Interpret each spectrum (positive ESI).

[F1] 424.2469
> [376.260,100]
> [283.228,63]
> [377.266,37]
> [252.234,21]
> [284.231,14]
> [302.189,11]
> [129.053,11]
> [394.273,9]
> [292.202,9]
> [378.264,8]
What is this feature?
LPE 14:1, C19H38NO7P, [M+H]+; lysophosphatidylethanolamine by its class-specific fragments. The chain is known only by its carbons and double bonds. Observed at 5.6 min.
Peak assignments: 252.234: C16H30NO+ (loss of C3H9O6P); 283.228: C17H31O3+ (loss of C2H8NO4P); 292.202: C14H31NO3P+ (loss of C5H8O4); 302.189: C15H29NO3P+ (loss of C4H10O4)

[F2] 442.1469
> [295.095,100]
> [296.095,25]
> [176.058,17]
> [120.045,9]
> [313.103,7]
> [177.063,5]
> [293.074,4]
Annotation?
[M+H]+ of folic acid (C19H19N7O6); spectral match. Nc1nc(=O)c2nc(CNc3ccc(C(=O)NC(CCC(=O)O)C(=O)O)cc3)cnc2[nH]1. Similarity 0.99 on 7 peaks. Observed at 2.4 min.
Peak assignments: 120.045: C7H6NO+; 176.058: C9H8N2O2+•; 313.103: C14H13N6O3+ (loss of C5H7NO3)

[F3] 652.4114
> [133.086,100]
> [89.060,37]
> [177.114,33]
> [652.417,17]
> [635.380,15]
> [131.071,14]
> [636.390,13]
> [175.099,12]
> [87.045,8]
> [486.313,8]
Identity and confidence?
Composition C28H62NO15+; not identified further. Estimated probability 1.00. Observed at 3.5 min.
Peak assignments: 89.060: C4H9O2+; 131.071: C6H11O3+; 175.099: C11H13NO+•; 177.114: C11H15NO+•; 652.417: C28H62NO15+ precursor

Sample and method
Source: Leptospira
MS platform: maXis
Medium: medium with vitamin B12
Strain: Paris
Method: C18 LC-MS/MS positive mode, maXis
Study: Leptospira-media-test
